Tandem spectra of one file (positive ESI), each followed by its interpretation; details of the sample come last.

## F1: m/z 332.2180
84.045(44)(C4H6NO+)  84.081(56)(C5H10N+)  86.097(1000)(C5H12N+)  102.055(54)(C4H8NO2+)  116.071(109)(C5H10NO2+)  120.066(64)(C4H10NO3+)  120.081(33)  129.102(50)(C6H13N2O+)  134.081(239)(C5H12NO3+)  143.118(41)(C7H15N2O+)  144.065(69)(C6H10NO3+)  148.060(31)  157.133(181)(C8H17N2O+)  161.092(29)  162.076(46)(C6H12NO4+)  171.149(381)(C9H19N2O+)  185.129(34)  185.165(324)(C10H21N2O+)  187.144(38)  199.144(121)(C10H19N2O2+)  199.180(175)(C11H23N2O+)  201.123(54)(C9H17N2O3+)  213.160(101)(C11H21N2O2+)  215.139(112)(C10H19N2O3+)  219.098(30)  219.133(28)  227.175(56)(C12H23N2O2+)  314.207(57)(C15H28N3O4+ (loss of H2O))
Interpretation: C15H30N3O5+; most likely C15H29N3O5 as [M+H]+. No structure assigned. Confidence 0.99. Elutes at 2.5 min.

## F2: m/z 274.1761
84.045(25)  84.081(175)(C5H10N+)  86.097(1000)(C5H12N+)  101.071(27)  104.071(118)(C4H10NO2+)  120.081(30)  129.066(25)  129.102(121)(C6H13N2O+)  143.118(47)(C7H15N2O+)  144.102(104)(C7H14NO2+)  157.133(540)(C8H17N2O+)  161.092(153)(C6H13N2O3+)  161.128(92)(C7H17N2O2+)  171.113(72)(C8H15N2O2+)  175.107(21)  185.128(122)(C9H17N2O2+ (loss of C3H7NO2))  203.139(41)(C9H19N2O3+ (loss of C3H5NO))  274.179(21)(C12H24N3O4+ (precursor))
Interpretation: C12H24N3O4+; most likely C12H23N3O4 as [M+H]+. No structure assigned. Likely class: Polypeptides. Confidence 0.99. Elutes at 2.3 min.
Candidates for C12H23N3O4 [M+H]+, with the chance of each: Leu-Ala-Ala, CC(C)CC(N)C(=O)NC(C)C(=O)NC(C)C(=O)O (0.16) | Ile-Ala-Ala, CCC(C)C(N)C(=O)NC(C)C(=O)NC(C)C(=O)O (0.15) | other (0.69)

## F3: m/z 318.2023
84.045(105)(C4H6NO+)  84.081(218)(C5H10N+)  86.097(1000)(C5H12N+)  102.055(92)(C4H8NO2+)  104.053(186)  104.071(86)(C4H10NO2+)  116.071(212)(C5H10NO2+)  118.086(90)(C5H12NO2+)  120.081(170)(C8H10N+)  127.087(327)(C6H11N2O+)  128.107(324)(C7H14NO+)  129.102(183)(C6H13N2O+)  134.081(378)(C5H12NO3+)  142.123(104)(C8H16NO+)  143.118(104)(C7H15N2O+)  144.065(99)(C6H10NO3+)  155.081(156)(C7H11N2O2+)  157.134(321)(C8H17N2O+)  173.128(606)(C8H17N2O2+)  183.113(85)(C9H15N2O2+)  185.128(88)(C9H17N2O2+)  187.108(638)(C8H15N2O3+)  187.144(391)(C9H19N2O2+)  201.123(593)(C9H17N2O3+)  205.118(135)(C8H17N2O4+)  215.139(148)(C10H19N2O3+)  219.134(362)(C9H19N2O4+ (loss of C5H9NO))  300.192(145)(C14H26N3O4+ (loss of H2O))
Interpretation: Ion formula probably C14H28N3O5+. Confidence 0.84. Elutes at 2.5 min.
Candidates for C14H27N3O5 [M+H]+, with the chance of each: Ser-Ile-Val, CCC(C)C(NC(=O)C(N)CO)C(=O)NC(C(=O)O)C(C)C (0.19) | Ser-Leu-Val, CC(C)CC(NC(=O)C(N)CO)C(=O)NC(C(=O)O)C(C)C (0.09) | Leu-Ser-Val, CC(C)CC(N)C(=O)NC(CO)C(=O)NC(C(=O)O)C(C)C (0.08) | CCCCC(NC(=O)C(N)CO)C(=O)NC(C(=O)O)C(C)C (0.04) | Ile-Ser-Val, CCC(C)C(N)C(=O)NC(CO)C(=O)NC(C(=O)O)C(C)C (0.03) | other (0.57)

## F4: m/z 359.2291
84.045(49)(C4H6NO+)  84.081(184)(C5H10N+)  86.097(1000)(C5H12N+)  87.056(54)(C3H7N2O+)  102.055(138)(C4H8NO2+)  104.071(74)(C4H10NO2+)  112.087(32)  115.087(32)  116.071(55)(C5H10NO2+)  129.102(427)(C6H13N2O+)  130.050(35)  133.061(77)(C4H9N2O3+)  143.118(55)(C7H15N2O+)  147.076(420)(C5H11N2O3+)  157.133(65)(C8H17N2O+)  169.108(35)  171.113(49)(C8H15N2O2+)  171.149(80)(C9H19N2O+)  175.107(67)(C7H15N2O3+)  185.129(62)(C9H17N2O2+)  185.165(528)(C10H21N2O+)  189.123(32)  199.180(153)(C11H23N2O+)  213.160(169)(C11H21N2O2+)  227.175(52)(C12H23N2O2+)  242.186(35)  260.160(33)  342.214(35)
Interpretation: C16H31N4O5+; most likely C16H30N4O5 as [M+H]+. No structure assigned. Likely class: Polypeptides. Confidence 0.93. Elutes at 2.3 min.

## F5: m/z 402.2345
83.061(160)(C4H7N2+)  84.045(443)(C4H6NO+)  84.081(134)(C5H10N+)  86.097(532)(C5H12N+)  101.071(174)(C4H9N2O+)  110.072(65)(C5H8N3+)  115.087(38)(C5H11N2O+)  116.071(90)(C5H10NO2+)  129.066(180)(C5H9N2O2+)  129.102(149)(C6H13N2O+)  141.066(65)(C6H9N2O2+)  143.082(50)(C6H11N2O2+)  143.118(55)  144.065(950)(C6H10NO3+)  147.076(37)(C5H11N2O3+)  161.092(1000)(C6H13N2O3+)  169.097(38)  169.134(60)(C9H17N2O+)  171.113(43)  196.144(656)(C10H18N3O+)  197.128(433)(C10H17N2O2+)  200.102(40)  214.155(211)(C10H20N3O2+)  224.139(315)(C11H18N3O2+)  225.123(68)(C11H17N2O3+)  242.150(97)(C11H20N3O3+)  274.176(49)(C12H24N3O4+)  384.224(218)(C17H30N5O5+ (loss of H2O))
Interpretation: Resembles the [M+H]+ spectrum of glutaminylleucyllysine (CC(C)CC(NC(=O)C(N)CCC(N)=O)C(=O)NC(CCCCN)C(=O)O, m/z 388.2554); the precursor differs by +O -H2. So [M+H]+ of C17H31N5O6. The scaffold is a hypothesis. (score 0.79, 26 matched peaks). Elutes at 2.4 min.

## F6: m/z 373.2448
84.045(194)(C4H6NO+)  84.081(353)(C5H10N+)  86.097(1000)(C5H12N+)  101.071(53)(C4H9N2O+)  102.055(37)  104.071(33)  116.071(61)(C5H10NO2+)  129.102(468)(C6H13N2O+)  130.050(331)(C5H8NO3+)  143.118(51)(C7H15N2O+)  144.065(425)(C6H10NO3+)  147.076(524)(C5H11N2O3+)  161.092(573)(C6H13N2O3+)  171.113(36)  171.149(47)(C9H19N2O+)  175.107(32)  185.130(31)  185.165(407)(C10H21N2O+)  197.165(38)  199.180(195)(C11H23N2O+)  203.102(34)  211.144(74)(C11H19N2O2+)  213.160(175)(C11H21N2O2+)  227.175(46)(C12H23N2O2+)  242.186(31)  260.160(99)(C11H22N3O4+)  285.144(144)(C13H21N2O5+ (loss of C4H12N2))  358.173(41)
Interpretation: C17H33N4O5+; most likely C17H32N4O5 as [M+H]+. No structure assigned. Confidence 0.98. Elutes at 2.5 min.

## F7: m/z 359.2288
84.045(132)(C4H6NO+)  84.081(273)(C5H10N+)  86.097(1000)(C5H12N+)  102.055(83)(C4H8NO2+)  104.071(219)(C4H10NO2+)  110.072(56)(C5H8N3+)  115.087(66)(C5H11N2O+)  116.071(113)(C5H10NO2+)  118.087(43)(C5H12NO2+)  120.081(45)(C8H10N+)  129.066(40)(C5H9N2O2+)  129.102(328)(C6H13N2O+)  130.086(45)(C6H12NO2+)  143.082(69)(C6H11N2O2+)  143.118(176)(C7H15N2O+)  144.102(49)(C7H14NO2+)  147.076(72)(C5H11N2O3+)  157.134(281)(C8H17N2O+)  161.128(45)(C7H17N2O2+)  171.113(127)(C8H15N2O2+)  175.108(288)(C7H15N2O3+)  183.113(47)(C9H15N2O2+)  185.129(269)(C9H17N2O2+)  185.165(68)(C10H21N2O+)  189.123(138)(C8H17N2O3+)  197.129(43)(C10H17N2O2+)  199.181(112)(C11H23N2O+)  256.165(38)
Interpretation: C16H31N4O5+; most likely C16H30N4O5 as [M+H]+. No structure assigned. Likely class: Polypeptides. Confidence 0.90. Elutes at 2.5 min.

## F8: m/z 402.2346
83.061(159)(C4H7N2+)  84.045(376)(C4H6NO+)  84.081(62)(C5H10N+)  86.097(343)(C5H12N+)  101.071(128)(C4H9N2O+)  110.072(59)(C5H8N3+)  116.071(61)(C5H10NO2+)  129.066(120)(C5H9N2O2+)  129.102(77)(C6H13N2O+)  141.066(72)(C6H9N2O2+)  143.118(28)  144.065(934)(C6H10NO3+)  152.107(27)  161.092(1000)(C6H13N2O3+)  169.133(44)(C9H17N2O+)  186.123(25)  196.144(621)(C10H18N3O+)  197.128(424)(C10H17N2O2+)  209.140(31)  214.155(193)(C10H20N3O2+)  224.139(339)(C11H18N3O2+)  225.123(75)(C11H17N2O3+)  237.134(24)  242.150(70)(C11H20N3O3+)  274.176(52)(C12H24N3O4+)  353.182(22)  384.224(225)(C17H30N5O5+ (loss of H2O))  385.208(30)
Interpretation: C17H32N5O6+; most likely C17H31N5O6 as [M+H]+. No structure assigned. Likely class: Polypeptides. Confidence 1.00. Elutes at 2.5 min.
Candidates for C17H31N5O6 [M+H]+, with the chance of each: COC(=O)C(CCC(N)=O)NC(=O)C(CC(C)C)NC(=O)C(N)CCC(N)=O (in silico) (0.19) | other (0.81)

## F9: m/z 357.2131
83.061(163)(C4H7N2+)  84.045(322)(C4H6NO+)  84.081(419)(C5H10N+)  86.097(1000)(C5H12N+)  116.071(363)(C5H10NO2+)  127.087(358)(C6H11N2O+)  129.102(588)(C6H13N2O+)  130.086(463)(C6H12NO2+)  132.102(365)(C6H14NO2+)  141.102(215)(C7H13N2O+)  147.076(164)(C5H11N2O3+)  155.081(484)(C7H11N2O2+)  169.097(256)(C8H13N2O2+)  173.092(163)(C7H13N2O3+)  180.113(233)(C9H14N3O+)  181.097(348)(C9H13N2O2+)  183.149(184)(C10H19N2O+)  187.108(572)(C8H15N2O3+)  197.128(171)(C10H17N2O2+)  201.123(305)(C9H17N2O3+)  208.108(320)(C10H14N3O2+)  209.092(311)(C10H13N2O3+)  228.134(169)(C10H18N3O3+)  229.154(151)(C11H21N2O3+)  244.129(515)(C10H18N3O4+)  258.145(186)(C11H20N3O4+ (loss of C5H9NO))  339.202(394)(C16H27N4O4+ (loss of H2O))  357.211(259)(C16H29N4O5+ (precursor))
Interpretation: C16H29N4O5+; most likely C16H28N4O5 as [M+H]+. No structure assigned. Confidence 0.96. Elutes at 2.3 min.
Candidates for C16H28N4O5 [M+H]+, with the chance of each: Gln-Pro-Ile, CCC(C)C(NC(=O)C1CCCN1C(=O)C(N)CCC(N)=O)C(=O)O (0.10) | other (0.90)

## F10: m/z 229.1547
84.081(24)  86.097(290)(C5H12N+)  116.071(478)(C5H10NO2+)  129.102(29)  130.086(1000)(C6H12NO2+ (loss of C5H9NO))  229.154(151)(C11H21N2O3+ (precursor))
Interpretation: The ion is C11H21N2O3+. Likely class: Carboxylic acids and derivatives. Confidence 1.00. Elutes at 2.5 min.

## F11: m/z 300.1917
84.045(38)  84.081(77)(C5H10N+)  86.097(318)(C5H12N+)  89.060(74)  110.072(30)  116.071(304)(C5H10NO2+)  129.102(79)(C6H13N2O+)  130.086(1000)(C6H12NO2+)  133.086(44)  136.062(20)  141.102(194)(C7H13N2O+)  143.118(145)(C7H15N2O+)  144.065(23)  157.134(134)(C8H17N2O+)  169.097(141)(C8H13N2O2+)  171.113(54)(C8H15N2O2+)  183.149(111)(C10H19N2O+)  185.128(28)  187.108(239)(C8H15N2O3+)  201.123(120)(C9H17N2O3+ (loss of C5H9NO))  211.144(48)(C11H19N2O2+ (loss of C3H7NO2))  229.155(354)(C11H21N2O3+ (loss of C3H5NO))  283.175(35)  300.191(99)(C14H26N3O4+ (precursor))
Interpretation: C14H26N3O4+; most likely C14H25N3O4 as [M+H]+. No structure assigned. Confidence 0.96. Elutes at 2.4 min.

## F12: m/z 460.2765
84.045(116)(C4H6NO+)  84.081(221)(C5H10N+)  86.097(1000)(C5H12N+)  101.071(111)(C4H9N2O+)  102.055(88)(C4H8NO2+)  120.066(265)(C4H10NO3+)  129.102(290)(C6H13N2O+)  130.050(120)(C5H8NO3+)  143.118(108)(C7H15N2O+)  144.066(68)(C6H10NO3+)  147.076(272)(C5H11N2O3+)  159.076(159)(C6H11N2O3+)  161.092(91)(C6H13N2O3+)  171.113(113)(C8H15N2O2+)  173.092(80)(C7H13N2O3+)  173.128(237)(C8H17N2O2+)  183.113(78)(C9H15N2O2+)  185.165(530)(C10H21N2O+)  187.144(99)(C9H19N2O2+)  201.123(182)(C9H17N2O3+)  213.160(274)(C11H21N2O2+)  215.139(90)(C10H19N2O3+)  228.134(90)(C10H18N3O3+)  230.113(287)(C9H16N3O4+)  242.150(71)(C11H20N3O3+)  246.144(91)(C10H20N3O4+)  260.162(75)  270.181(155)(C13H24N3O3+)
Interpretation: C20H38N5O7+; most likely C20H37N5O7 as [M+H]+. No structure assigned. Confidence 0.97. Elutes at 2.5 min.

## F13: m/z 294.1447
84.045(56)(C4H6NO+)  84.081(131)(C5H10N+)  86.097(332)(C5H12N+)  87.056(90)  88.040(40)  101.071(74)(C4H9N2O+)  102.055(288)  103.055(27)  110.072(29)  116.071(34)  120.081(1000)(C8H10N+)  129.066(32)  129.102(116)(C6H13N2O+)  130.050(63)(C5H8NO3+)  130.065(26)  130.086(37)(C6H12NO2+)  143.118(27)  144.102(31)  147.076(787)(C5H11N2O3+)  148.060(22)  166.086(110)  172.076(43)  217.097(382)  249.123(115)(C13H17N2O3+ (loss of CH3NO))  277.118(83)(C14H17N2O4+ (loss of NH3))  294.144(33)(C14H20N3O4+ (precursor))
Interpretation: Level 3: C14H19N3O4 | [M+H]+ | Phe-Gln or isomer | NC(=O)CCC(NC(=O)C(N)Cc1ccccc1)C(=O)O. Compound class: Organic acids and derivatives > Carboxylic acids and derivatives. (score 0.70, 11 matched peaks). Elutes at 2.5 min.

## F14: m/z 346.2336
84.045(39)  84.081(27)  86.097(1000)(C5H12N+)  87.100(22)  102.055(22)  116.071(78)(C5H10NO2+)  129.102(31)  130.050(32)  144.065(28)  157.133(81)(C8H17N2O+)  162.076(137)(C6H12NO4+)  185.128(27)  199.180(414)(C11H23N2O+)  201.123(38)  215.139(57)(C10H19N2O3+)  227.175(113)(C12H23N2O2+)  229.118(30)  229.154(20)  233.113(37)  233.149(32)  328.223(20)
Interpretation: C16H32N3O5+; most likely C16H31N3O5 as [M+H]+. No structure assigned. Confidence 0.99. Elutes at 2.5 min.

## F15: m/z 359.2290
84.045(98)(C4H6NO+)  84.081(205)(C5H10N+)  86.097(1000)(C5H12N+)  87.056(107)(C3H7N2O+)  88.040(55)(C3H6NO2+)  102.055(333)(C4H8NO2+)  104.071(113)(C4H10NO2+)  110.072(44)(C5H8N3+)  115.087(46)(C5H11N2O+)  116.071(106)(C5H10NO2+)  120.081(42)(C8H10N+)  129.102(280)(C6H13N2O+)  130.050(80)(C5H8NO3+)  130.086(36)  143.082(63)(C6H11N2O2+)  143.118(108)(C7H15N2O+)  147.076(975)(C5H11N2O3+)  157.134(146)(C8H17N2O+)  171.113(72)(C8H15N2O2+)  175.108(137)(C7H15N2O3+)  183.113(32)  185.129(124)(C9H17N2O2+)  185.165(510)(C10H21N2O+)  189.123(66)(C8H17N2O3+)  197.128(41)(C10H17N2O2+)  199.180(38)  213.160(134)(C11H21N2O2+)  246.144(42)(C10H20N3O4+)
Interpretation: C16H31N4O5+; most likely C16H30N4O5 as [M+H]+. No structure assigned. Likely class: Polypeptides. Confidence 0.93. Elutes at 2.4 min.

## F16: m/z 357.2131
83.061(172)(C4H7N2+)  84.045(421)(C4H6NO+)  84.081(397)(C5H10N+)  86.097(1000)(C5H12N+)  110.072(159)(C5H8N3+)  116.071(407)(C5H10NO2+)  127.087(439)(C6H11N2O+)  129.066(223)(C5H9N2O2+)  129.102(701)(C6H13N2O+)  130.086(250)(C6H12NO2+)  132.102(370)(C6H14NO2+)  147.076(200)(C5H11N2O3+)  155.082(587)(C7H11N2O2+)  173.092(542)(C7H13N2O3+)  180.113(220)(C9H14N3O+)  181.097(333)(C9H13N2O2+)  183.149(135)(C10H19N2O+)  187.108(443)(C8H15N2O3+)  196.144(115)(C10H18N3O+)  197.128(163)(C10H17N2O2+)  201.123(431)(C9H17N2O3+)  208.108(289)(C10H14N3O2+)  209.092(305)(C10H13N2O3+)  211.144(113)(C11H19N2O2+)  229.155(166)(C11H21N2O3+)  244.129(782)(C10H18N3O4+)  339.203(374)(C16H27N4O4+ (loss of H2O))  357.210(246)(C16H29N4O5+ (precursor))
Interpretation: C16H29N4O5+; most likely C16H28N4O5 as [M+H]+. No structure assigned. Confidence 0.96. Elutes at 2.4 min.
Candidates for C16H28N4O5 [M+H]+, with the chance of each: Gln-Pro-Ile, CCC(C)C(NC(=O)C1CCCN1C(=O)C(N)CCC(N)=O)C(=O)O (0.10) | other (0.90)

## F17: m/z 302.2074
84.045(40)(C4H6NO+)  84.081(111)(C5H10N+)  86.097(1000)(C5H12N+)  102.055(24)  104.071(31)  116.071(26)  129.102(97)(C6H13N2O+)  130.086(27)  144.102(26)  171.149(310)(C9H19N2O+)  172.108(21)  185.165(341)(C10H21N2O+)  189.123(99)(C8H17N2O3+)  199.144(108)(C10H19N2O2+)  199.180(168)(C11H23N2O+)  203.139(55)(C9H19N2O3+ (loss of C5H9NO))  213.160(106)(C11H21N2O2+ (loss of C3H7NO2))  227.175(46)(C12H23N2O2+ (loss of C2H5NO2))
Interpretation: C14H28N3O4+; most likely C14H27N3O4 as [M+H]+. No structure assigned. Likely class: Polypeptides. Confidence 0.98. Elutes at 2.4 min.

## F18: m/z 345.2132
84.045(180)(C4H6NO+)  84.081(120)(C5H10N+)  86.097(1000)(C5H12N+)  101.071(54)(C4H9N2O+)  104.071(101)(C4H10NO2+)  115.087(112)(C5H11N2O+)  116.071(59)(C5H10NO2+)  120.081(35)  129.066(31)  129.102(167)(C6H13N2O+)  131.118(41)(C6H15N2O+)  132.102(41)(C6H14NO2+)  143.081(130)(C6H11N2O2+)  143.118(42)(C7H15N2O+)  144.065(542)(C6H10NO3+)  157.134(342)(C8H17N2O+)  161.092(603)(C6H13N2O3+)  171.113(69)(C8H15N2O2+)  175.107(46)(C7H15N2O3+)  185.128(122)(C9H17N2O2+)  189.123(30)  197.128(37)  203.139(169)(C9H19N2O3+)  211.144(36)  214.118(42)(C9H16N3O3+)  242.150(56)(C11H20N3O3+)  256.165(31)  274.176(30)
Interpretation: C15H29N4O5+; most likely C15H28N4O5 as [M+H]+. No structure assigned. Confidence 0.93. Elutes at 2.5 min.

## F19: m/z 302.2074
84.045(22)  84.081(61)(C5H10N+)  86.097(1000)(C5H12N+)  104.071(25)  124.087(30)  129.102(49)(C6H13N2O+)  171.149(277)(C9H19N2O+)  185.165(306)(C10H21N2O+)  189.123(115)(C8H17N2O3+)  199.144(99)(C10H19N2O2+)  199.180(201)(C11H23N2O+)  203.139(47)(C9H19N2O3+ (loss of C5H9NO))  213.160(92)(C11H21N2O2+ (loss of C3H7NO2))  227.175(65)(C12H23N2O2+ (loss of C2H5NO2))
Interpretation: C14H28N3O4+; most likely C14H27N3O4 as [M+H]+. No structure assigned. Likely class: Polypeptides. Confidence 0.99. Elutes at 2.5 min.

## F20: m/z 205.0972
118.065(131)(C8H8N+ (loss of C3H5NO2))  132.081(56)(C9H10N+ (loss of C2H3NO2))  144.081(152)(C10H10N+ (loss of CH3NO2))  146.060(915)(C9H8NO+ (loss of C2H5NO))  159.092(95)(C10H11N2+ (loss of CH2O2))  170.060(53)(C11H8NO+ (loss of H2O + NH3))  188.070(1000)(C11H10NO2+ (loss of NH3))
Interpretation: C11H12N2O2, seen as [M+H]+. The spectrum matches Tryptophan, NC(Cc1c[nH]c2ccccc12)C(=O)O (MSI level 2). Alternative with the same formula: O=C(O)CNCc1c[nH]c2ccccc12. (Organoheterocyclic compounds > Indoles and derivatives). Elutes at 2.4 min.

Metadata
Source given for the study: environmental samples
MS platform: Q Exactive
Sample: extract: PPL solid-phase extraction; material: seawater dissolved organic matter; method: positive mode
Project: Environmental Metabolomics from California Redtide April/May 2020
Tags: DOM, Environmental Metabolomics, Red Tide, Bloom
